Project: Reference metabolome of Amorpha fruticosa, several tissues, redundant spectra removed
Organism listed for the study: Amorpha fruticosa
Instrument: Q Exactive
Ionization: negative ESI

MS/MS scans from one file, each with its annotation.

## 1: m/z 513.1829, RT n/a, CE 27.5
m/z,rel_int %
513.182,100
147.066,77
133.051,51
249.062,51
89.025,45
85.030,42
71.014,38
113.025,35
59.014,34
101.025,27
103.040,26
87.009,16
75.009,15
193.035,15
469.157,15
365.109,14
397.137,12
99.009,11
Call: Composition C20H33O15-; not identified further.
Annotated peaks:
  513.182 C20H33O15- (precursor)
  469.157 C18H29O14- loss of C2H4O
  397.137 C15H25O12-
  365.109 C14H21O11-
  249.062 C9H13O8-
  193.035 C6H9O7-
  147.066 C6H11O4-
  133.051 C5H9O4-
  113.025 C5H5O3-
  103.040 C4H7O3-
  101.025 C4H5O3-
  99.009 C4H3O3-
  89.025 C3H5O3-
  87.009 C3H3O3-
  85.030 C4H5O2-
  75.009 C2H3O3-
  71.014 C3H3O2-
  59.014 C2H3O2-

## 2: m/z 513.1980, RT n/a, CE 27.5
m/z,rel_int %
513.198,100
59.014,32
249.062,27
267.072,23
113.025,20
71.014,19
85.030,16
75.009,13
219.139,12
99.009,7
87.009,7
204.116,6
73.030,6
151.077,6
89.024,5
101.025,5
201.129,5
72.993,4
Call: Likely formula C24H34O12 ([M-H]-, ion C24H33O12-). Class: Prenol lipids.
Annotated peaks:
  513.198 C24H33O12- (precursor)
  267.072 C9H15O9-
  249.062 C9H13O8-
  219.139 C14H19O2-
  204.116 C13H16O2-•
  201.129 C14H17O-
  151.077 C9H11O2-
  113.025 C5H5O3-
  101.025 C4H5O3-
  99.009 C4H3O3-
  89.024 C3H5O3-
  87.009 C3H3O3-
  85.030 C4H5O2-
  75.009 C2H3O3-
  73.030 C3H5O2-
  72.993 C2HO3-
  71.014 C3H3O2-
  59.014 C2H3O2-
Candidates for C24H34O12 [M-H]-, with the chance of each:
  CC(C=CC1(O)C(C)=CC(=O)CC1(C)C)=CC(=O)OCC(O)COC1OC(C(=O)O)C(O)C(O)C1O (in silico) 0.07
  CC(C=CC1(O)C(C)=CC(=O)CC1(C)C)=CC(=O)OCC(CO)OC1OC(C(=O)O)C(O)C(O)C1O (in silico) 0.05
  other 0.88

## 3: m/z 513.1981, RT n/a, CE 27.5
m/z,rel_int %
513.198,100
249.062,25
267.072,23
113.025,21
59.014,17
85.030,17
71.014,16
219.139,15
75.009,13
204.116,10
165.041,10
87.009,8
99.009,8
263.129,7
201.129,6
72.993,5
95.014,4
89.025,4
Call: Composition C24H33O12-; not identified further. Class: Prenol lipids.
Annotated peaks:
  513.198 C24H33O12- (precursor)
  267.072 C9H15O9-
  263.129 C15H19O4-
  249.062 C9H13O8-
  219.139 C14H19O2-
  204.116 C13H16O2-•
  201.129 C14H17O-
  165.041 C5H9O6-
  113.025 C5H5O3-
  99.009 C4H3O3-
  95.014 C5H3O2-
  89.025 C3H5O3-
  87.009 C3H3O3-
  85.030 C4H5O2-
  75.009 C2H3O3-
  72.993 C2HO3-
  71.014 C3H3O2-
  59.014 C2H3O2-

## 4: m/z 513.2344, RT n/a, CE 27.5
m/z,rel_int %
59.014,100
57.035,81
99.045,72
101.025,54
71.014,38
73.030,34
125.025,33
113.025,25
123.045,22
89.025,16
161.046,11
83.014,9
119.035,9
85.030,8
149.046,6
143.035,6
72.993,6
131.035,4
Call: Composition C25H37O11-; not identified further.
Annotated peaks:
  161.046 C6H9O5-
  149.046 C5H9O5-
  143.035 C6H7O4-
  131.035 C5H7O4-
  125.025 C6H5O3-
  123.045 C7H7O2-
  119.035 C4H7O4-
  113.025 C5H5O3-
  101.025 C4H5O3-
  99.045 C5H7O2-
  89.025 C3H5O3-
  85.030 C4H5O2-
  83.014 C4H3O2-
  73.030 C3H5O2-
  72.993 C2HO3-
  71.014 C3H3O2-
  59.014 C2H3O2-
  57.035 C3H5O-

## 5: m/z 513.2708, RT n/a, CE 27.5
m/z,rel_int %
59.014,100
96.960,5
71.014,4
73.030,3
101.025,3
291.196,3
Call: Level 4: C26H41O10-.
Annotated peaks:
  71.014 C3H3O2-
  59.014 C2H3O2-

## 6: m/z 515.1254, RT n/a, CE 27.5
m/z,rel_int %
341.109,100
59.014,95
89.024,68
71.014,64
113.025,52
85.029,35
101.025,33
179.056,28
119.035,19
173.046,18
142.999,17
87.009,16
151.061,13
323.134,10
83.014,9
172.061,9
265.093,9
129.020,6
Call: Composition C18H27O17-; not identified further.
Annotated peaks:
  341.109 C12H21O11-
  323.134 C13H23O9-
  265.093 C10H17O8-
  179.056 C6H11O6-
  173.046 C7H9O5-
  151.061 C5H11O5-
  142.999 C5H3O5-
  129.020 C5H5O4-
  119.035 C4H7O4-
  113.025 C5H5O3-
  101.025 C4H5O3-
  89.024 C3H5O3-
  87.009 C3H3O3-
  85.029 C4H5O2-
  83.014 C4H3O2-
  71.014 C3H3O2-
  59.014 C2H3O2-

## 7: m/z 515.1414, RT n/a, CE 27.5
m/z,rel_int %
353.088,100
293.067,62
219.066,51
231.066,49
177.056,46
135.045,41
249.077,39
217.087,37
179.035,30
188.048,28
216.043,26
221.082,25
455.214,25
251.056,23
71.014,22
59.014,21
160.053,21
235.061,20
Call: Composition C22H27O14-; not identified further.
Annotated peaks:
  353.088 C16H17O9-
  293.067 C14H13O7-
  251.056 C12H11O6-
  249.077 C13H13O5-
  235.061 C12H11O5-
  231.066 C13H11O4-
  221.082 C12H13O4-
  219.066 C12H11O4-
  217.087 C13H13O3-
  216.043 C12H8O4-•
  188.048 C11H8O3-•
  179.035 C9H7O4-
  177.056 C10H9O3-
  160.053 C10H8O2-•
  135.045 C8H7O2-
  71.014 C3H3O2-
  59.014 C2H3O2-

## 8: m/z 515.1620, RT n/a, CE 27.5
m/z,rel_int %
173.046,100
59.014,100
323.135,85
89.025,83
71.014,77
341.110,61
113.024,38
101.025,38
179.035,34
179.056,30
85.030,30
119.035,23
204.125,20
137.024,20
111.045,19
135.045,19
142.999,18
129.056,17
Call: Likely formula C19H32O16 ([M-H]-, ion C19H31O16-).
Annotated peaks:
  341.110 C12H21O11-
  323.135 C13H23O9-
  179.056 C6H11O6-
  179.035 C9H7O4-
  173.046 C7H9O5-
  142.999 C5H3O5-
  137.024 C7H5O3-
  135.045 C8H7O2-
  129.056 C6H9O3-
  119.035 C4H7O4-
  113.024 C5H5O3-
  111.045 C6H7O2-
  101.025 C4H5O3-
  89.025 C3H5O3-
  85.030 C4H5O2-
  71.014 C3H3O2-
  59.014 C2H3O2-

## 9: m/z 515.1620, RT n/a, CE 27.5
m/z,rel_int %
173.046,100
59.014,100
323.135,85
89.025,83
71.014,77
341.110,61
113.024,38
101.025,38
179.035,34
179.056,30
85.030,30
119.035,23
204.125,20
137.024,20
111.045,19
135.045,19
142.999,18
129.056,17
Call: Likely formula C19H32O16 ([M-H]-, ion C19H31O16-).
Annotated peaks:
  341.110 C12H21O11-
  323.135 C13H23O9-
  179.056 C6H11O6-
  179.035 C9H7O4-
  173.046 C7H9O5-
  142.999 C5H3O5-
  137.024 C7H5O3-
  135.045 C8H7O2-
  129.056 C6H9O3-
  119.035 C4H7O4-
  113.024 C5H5O3-
  111.045 C6H7O2-
  101.025 C4H5O3-
  89.025 C3H5O3-
  85.030 C4H5O2-
  71.014 C3H3O2-
  59.014 C2H3O2-

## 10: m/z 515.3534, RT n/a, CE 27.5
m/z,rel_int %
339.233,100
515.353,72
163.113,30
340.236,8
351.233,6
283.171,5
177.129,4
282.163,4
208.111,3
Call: Likely formula C35H48O3 ([M-H]-, ion C35H47O3-). Class: Benzene and substituted derivatives.
Annotated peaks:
  515.353 C35H47O3- (precursor)
  351.233 C24H31O2-
  339.233 C23H31O2-
  283.171 C19H23O2-
  177.129 C12H17O-
  163.113 C11H15O-

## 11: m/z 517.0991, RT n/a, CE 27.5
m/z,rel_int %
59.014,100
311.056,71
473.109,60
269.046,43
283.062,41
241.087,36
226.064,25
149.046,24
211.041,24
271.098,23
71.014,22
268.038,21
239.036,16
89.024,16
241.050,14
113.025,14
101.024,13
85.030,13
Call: Likely formula C24H22O13 ([M-H]-, ion C24H21O13-).
Annotated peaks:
  473.109 C23H21O11- loss of CO2
  311.056 C17H11O6-
  283.062 C16H11O5-
  271.098 C16H15O4-
  269.046 C15H9O5-
  268.038 C15H8O5-•
  241.087 C15H13O3-
  241.050 C14H9O4-
  226.064 C14H10O3-•
  211.041 C13H7O3-
  149.046 C5H9O5-
  113.025 C5H5O3-
  101.024 C4H5O3-
  89.024 C3H5O3-
  85.030 C4H5O2-
  71.014 C3H3O2-
  59.014 C2H3O2-
Candidates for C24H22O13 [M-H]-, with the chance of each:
  O=C(O)CC(=O)OCC1OC(c2c(O)cc(O)c3c(=O)cc(-c4ccc(O)cc4)oc23)C(O)C(O)C1O 0.05
  Malonylgenistin, O=C(O)CC(=O)OCC1OC(Oc2cc(O)c3c(=O)c(-c4ccc(O)cc4)coc3c2)C(O)C(O)C1O 0.04
  O=C(O)CC(=O)OCC1OC(c2c(O)cc(O)c3c(=O)c(-c4ccc(O)cc4)coc23)C(O)C(O)C1O 0.04
  other 0.87

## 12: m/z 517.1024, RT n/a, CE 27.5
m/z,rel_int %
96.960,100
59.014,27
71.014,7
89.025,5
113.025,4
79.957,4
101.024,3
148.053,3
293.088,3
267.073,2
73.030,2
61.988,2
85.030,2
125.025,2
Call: Level 4: C21H26O13S | [M-H]-.
Annotated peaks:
  96.960 HO4S-
  89.025 C3H5O3-
  71.014 C3H3O2-
  59.014 C2H3O2-

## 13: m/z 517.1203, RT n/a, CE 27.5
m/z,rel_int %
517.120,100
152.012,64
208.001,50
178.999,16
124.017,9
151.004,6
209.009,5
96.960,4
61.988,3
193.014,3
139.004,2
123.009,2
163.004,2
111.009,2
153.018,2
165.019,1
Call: Likely formula C21H26O15 ([M-H]-, ion C21H25O15-).
Annotated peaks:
  517.120 C21H25O15- (precursor)
  209.009 C9H5O6-
  193.014 C9H5O5-
  152.012 C7H4O4-•
  124.017 C6H4O3-•

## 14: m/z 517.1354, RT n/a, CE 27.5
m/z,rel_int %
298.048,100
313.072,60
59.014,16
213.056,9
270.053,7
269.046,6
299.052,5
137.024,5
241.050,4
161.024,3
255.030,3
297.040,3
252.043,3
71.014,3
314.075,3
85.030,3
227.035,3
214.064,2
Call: Likely formula C25H26O12 ([M-H]-, ion C25H25O12-).
Annotated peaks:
  313.072 C17H13O6-
  298.048 C16H10O6-•
  269.046 C15H9O5-
  213.056 C13H9O3-
  137.024 C7H5O3-
  59.014 C2H3O2-

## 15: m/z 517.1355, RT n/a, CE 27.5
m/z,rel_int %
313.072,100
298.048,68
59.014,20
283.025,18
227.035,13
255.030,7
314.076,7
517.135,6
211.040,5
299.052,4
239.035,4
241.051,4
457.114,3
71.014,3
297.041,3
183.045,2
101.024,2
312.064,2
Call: Likely formula C25H26O12 ([M-H]-, ion C25H25O12-).
Annotated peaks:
  517.135 C25H25O12- (precursor)
  313.072 C17H13O6-
  298.048 C16H10O6-•
  227.035 C13H7O4-
  211.040 C13H7O3-
  59.014 C2H3O2-

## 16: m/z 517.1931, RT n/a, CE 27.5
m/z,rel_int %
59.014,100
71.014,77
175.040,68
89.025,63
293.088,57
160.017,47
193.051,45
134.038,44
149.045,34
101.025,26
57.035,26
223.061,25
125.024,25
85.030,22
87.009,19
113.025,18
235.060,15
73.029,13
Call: Composition C23H33O13-; not identified further.
Annotated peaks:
  293.088 C11H17O9-
  223.061 C11H11O5-
  193.051 C10H9O4-
  175.040 C10H7O3-
  149.045 C5H9O5-
  134.038 C8H6O2-•
  125.024 C6H5O3-
  113.025 C5H5O3-
  101.025 C4H5O3-
  89.025 C3H5O3-
  87.009 C3H3O3-
  85.030 C4H5O2-
  73.029 C3H5O2-
  71.014 C3H3O2-
  59.014 C2H3O2-
  57.035 C3H5O-

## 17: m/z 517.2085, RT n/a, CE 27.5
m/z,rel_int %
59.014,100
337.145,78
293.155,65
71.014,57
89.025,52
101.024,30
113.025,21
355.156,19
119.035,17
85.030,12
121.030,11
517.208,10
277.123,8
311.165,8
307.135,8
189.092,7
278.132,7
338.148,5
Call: Likely formula C27H34O10 ([M-H]-, ion C27H33O10-).
Annotated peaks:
  517.208 C27H33O10- (precursor)
  355.156 C21H23O5-
  337.145 C21H21O4-
  311.165 C20H23O3-
  307.135 C20H19O3-
  293.155 C20H21O2-
  277.123 C19H17O2-
  189.092 C12H13O2-
  121.030 C7H5O2-
  119.035 C4H7O4-
  113.025 C5H5O3-
  101.024 C4H5O3-
  89.025 C3H5O3-
  85.030 C4H5O2-
  71.014 C3H3O2-
  59.014 C2H3O2-

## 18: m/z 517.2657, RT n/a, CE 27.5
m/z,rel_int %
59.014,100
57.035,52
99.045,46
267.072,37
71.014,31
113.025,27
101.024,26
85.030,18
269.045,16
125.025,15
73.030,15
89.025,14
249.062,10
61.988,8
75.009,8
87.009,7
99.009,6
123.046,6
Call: Likely formula C25H42O11 ([M-H]-, ion C25H41O11-).
Annotated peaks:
  269.045 C15H9O5-
  267.072 C9H15O9-
  249.062 C9H13O8-
  125.025 C6H5O3-
  123.046 C7H7O2-
  113.025 C5H5O3-
  101.024 C4H5O3-
  99.045 C5H7O2-
  99.009 C4H3O3-
  89.025 C3H5O3-
  87.009 C3H3O3-
  85.030 C4H5O2-
  75.009 C2H3O3-
  73.030 C3H5O2-
  71.014 C3H3O2-
  59.014 C2H3O2-
  57.035 C3H5O-

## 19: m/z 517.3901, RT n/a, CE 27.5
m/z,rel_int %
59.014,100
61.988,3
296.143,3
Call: Composition C32H53O5-; not identified further.
Annotated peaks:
  59.014 C2H3O2-

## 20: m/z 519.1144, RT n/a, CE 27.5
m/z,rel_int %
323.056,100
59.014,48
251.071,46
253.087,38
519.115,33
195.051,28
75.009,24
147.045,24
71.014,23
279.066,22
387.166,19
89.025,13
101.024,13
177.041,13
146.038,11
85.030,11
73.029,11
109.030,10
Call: Best ion formula, uncertain: C24H23O13-.
Annotated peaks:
  519.115 C24H23O13- (precursor)
  323.056 C18H11O6-
  279.066 C17H11O4-
  253.087 C16H13O3-
  251.071 C16H11O3-
  195.051 C6H11O7-
  177.041 C6H9O6-
  147.045 C9H7O2-
  146.038 C9H6O2-•
  109.030 C6H5O2-
  101.024 C4H5O3-
  89.025 C3H5O3-
  85.030 C4H5O2-
  75.009 C2H3O3-
  73.029 C3H5O2-
  71.014 C3H3O2-
  59.014 C2H3O2-

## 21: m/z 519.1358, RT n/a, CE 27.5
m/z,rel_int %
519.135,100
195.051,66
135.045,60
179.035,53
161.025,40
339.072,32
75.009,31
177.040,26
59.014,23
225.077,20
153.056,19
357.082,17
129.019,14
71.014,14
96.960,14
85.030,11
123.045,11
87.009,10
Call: Composition C21H27O15-; not identified further.
Annotated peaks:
  519.135 C21H27O15- (precursor)
  339.072 C15H15O9-
  225.077 C11H13O5-
  195.051 C6H11O7-
  179.035 C9H7O4-
  177.040 C6H9O6-
  161.025 C9H5O3-
  153.056 C8H9O3-
  135.045 C8H7O2-
  129.019 C5H5O4-
  123.045 C7H7O2-
  87.009 C3H3O3-
  85.030 C4H5O2-
  75.009 C2H3O3-
  71.014 C3H3O2-
  59.014 C2H3O2-

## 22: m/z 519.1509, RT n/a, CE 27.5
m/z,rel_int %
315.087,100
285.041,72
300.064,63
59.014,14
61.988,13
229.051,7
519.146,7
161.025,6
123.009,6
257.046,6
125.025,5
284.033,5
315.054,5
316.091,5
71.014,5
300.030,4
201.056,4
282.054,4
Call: Composition C25H27O12-; not identified further.
Annotated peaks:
  519.146 C25H27O12- (precursor)
  315.087 C17H15O6-
  300.064 C16H12O6-•
  285.041 C15H9O6-
  257.046 C14H9O5-
  229.051 C13H9O4-
  161.025 C9H5O3-
  125.025 C6H5O3-
  71.014 C3H3O2-
  59.014 C2H3O2-

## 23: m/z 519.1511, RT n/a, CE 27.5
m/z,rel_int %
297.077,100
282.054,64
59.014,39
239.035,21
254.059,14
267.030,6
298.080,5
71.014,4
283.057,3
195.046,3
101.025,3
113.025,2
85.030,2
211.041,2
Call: Composition C25H27O12-; not identified further.
Annotated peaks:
  297.077 C17H13O5-
  282.054 C16H10O5-•
  254.059 C15H10O4-•
  71.014 C3H3O2-
  59.014 C2H3O2-

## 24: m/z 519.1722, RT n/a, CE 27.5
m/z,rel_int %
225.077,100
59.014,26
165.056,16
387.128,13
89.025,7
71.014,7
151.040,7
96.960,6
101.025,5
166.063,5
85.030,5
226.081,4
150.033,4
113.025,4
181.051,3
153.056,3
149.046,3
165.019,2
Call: Likely formula C22H32O14 ([M-H]-, ion C22H31O14-). Class: Organooxygen compounds.
Annotated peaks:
  225.077 C11H13O5-
  165.056 C9H9O3-
  151.040 C8H7O3-
  101.025 C4H5O3-
  89.025 C3H5O3-
  85.030 C4H5O2-
  71.014 C3H3O2-
  59.014 C2H3O2-
Candidates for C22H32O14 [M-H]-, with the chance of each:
  COc1cc(CCC(=O)O)cc(OC)c1OC1OC(CO)C(O)C(O)C1OC1OCC(O)(CO)C1O (in silico) 0.12
  other 0.88

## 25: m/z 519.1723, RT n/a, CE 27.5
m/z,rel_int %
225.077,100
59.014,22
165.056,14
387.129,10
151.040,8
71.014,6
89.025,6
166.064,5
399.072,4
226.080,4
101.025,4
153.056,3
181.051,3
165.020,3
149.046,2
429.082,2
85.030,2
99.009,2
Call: Likely formula C22H32O14 ([M-H]-, ion C22H31O14-). Class: Organooxygen compounds.
Annotated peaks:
  225.077 C11H13O5-
  165.056 C9H9O3-
  151.040 C8H7O3-
  89.025 C3H5O3-
  71.014 C3H3O2-
  59.014 C2H3O2-
Candidates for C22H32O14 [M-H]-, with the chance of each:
  COc1cc(CCC(=O)O)cc(OC)c1OC1OC(CO)C(O)C(O)C1OC1OCC(O)(CO)C1O (in silico) 0.12
  other 0.88

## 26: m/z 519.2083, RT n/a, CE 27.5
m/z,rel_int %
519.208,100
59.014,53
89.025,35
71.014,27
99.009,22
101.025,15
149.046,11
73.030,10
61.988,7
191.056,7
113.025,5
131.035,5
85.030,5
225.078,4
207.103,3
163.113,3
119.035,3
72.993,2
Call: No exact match. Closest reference: osmanthuside H, OCC1(O)COC(OCC2OC(OCCc3ccc(O)cc3)C(O)C(O)C2O)C1O ([M-H]- 431.1559), shifted by +88.0524 (+C4H8O2). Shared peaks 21, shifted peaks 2. Likely C23H36O13, observed as [M-H]-. Treat the relationship as a lead only.
Annotated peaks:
  519.208 C23H35O13- (precursor)
  207.103 C12H15O3-
  191.056 C7H11O6-
  149.046 C5H9O5-
  131.035 C5H7O4-
  119.035 C4H7O4-
  113.025 C5H5O3-
  101.025 C4H5O3-
  99.009 C4H3O3-
  89.025 C3H5O3-
  85.030 C4H5O2-
  73.030 C3H5O2-
  71.014 C3H3O2-
  59.014 C2H3O2-

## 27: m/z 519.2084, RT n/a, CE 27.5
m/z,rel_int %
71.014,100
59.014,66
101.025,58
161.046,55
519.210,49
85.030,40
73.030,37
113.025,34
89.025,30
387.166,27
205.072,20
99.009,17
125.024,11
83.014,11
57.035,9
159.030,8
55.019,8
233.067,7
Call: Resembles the [M+HCOO]- spectrum of a known compound (CC1(C)C2CC=C(COC3OC(COC4OCC(O)(CO)C4O)C(O)C(O)C3O)C1C2, m/z 491.2134); the precursor differs by +CO. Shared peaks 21, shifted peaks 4. Likely C22H34O11, observed as [M+HCOO]-. Treat the relationship as a lead only.
Annotated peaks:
  519.210 C23H35O13- (precursor)
  161.046 C6H9O5-
  159.030 C6H7O5-
  125.024 C6H5O3-
  113.025 C5H5O3-
  101.025 C4H5O3-
  99.009 C4H3O3-
  89.025 C3H5O3-
  85.030 C4H5O2-
  83.014 C4H3O2-
  73.030 C3H5O2-
  71.014 C3H3O2-
  59.014 C2H3O2-
  57.035 C3H5O-
  55.019 C3H3O-

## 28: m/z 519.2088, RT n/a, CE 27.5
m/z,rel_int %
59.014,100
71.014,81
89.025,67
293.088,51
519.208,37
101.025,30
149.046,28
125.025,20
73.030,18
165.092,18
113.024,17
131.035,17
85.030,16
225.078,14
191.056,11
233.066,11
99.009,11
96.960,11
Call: Composition C23H35O13-; not identified further.
Annotated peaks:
  519.208 C23H35O13- (precursor)
  293.088 C11H17O9-
  225.078 C11H13O5-
  191.056 C7H11O6-
  165.092 C10H13O2-
  149.046 C5H9O5-
  131.035 C5H7O4-
  125.025 C6H5O3-
  113.024 C5H5O3-
  101.025 C4H5O3-
  99.009 C4H3O3-
  89.025 C3H5O3-
  85.030 C4H5O2-
  73.030 C3H5O2-
  71.014 C3H3O2-
  59.014 C2H3O2-

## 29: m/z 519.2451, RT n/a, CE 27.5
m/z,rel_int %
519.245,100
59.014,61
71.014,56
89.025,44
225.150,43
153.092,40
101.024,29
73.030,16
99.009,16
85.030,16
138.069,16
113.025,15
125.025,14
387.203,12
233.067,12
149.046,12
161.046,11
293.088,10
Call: Composition C24H39O12-; not identified further.
Annotated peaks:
  519.245 C24H39O12- (precursor)
  387.203 C19H31O8-
  293.088 C11H17O9-
  233.067 C9H13O7-
  225.150 C13H21O3-
  161.046 C6H9O5-
  153.092 C9H13O2-
  149.046 C5H9O5-
  138.069 C8H10O2-•
  125.025 C6H5O3-
  113.025 C5H5O3-
  101.024 C4H5O3-
  99.009 C4H3O3-
  89.025 C3H5O3-
  85.030 C4H5O2-
  73.030 C3H5O2-
  71.014 C3H3O2-
  59.014 C2H3O2-
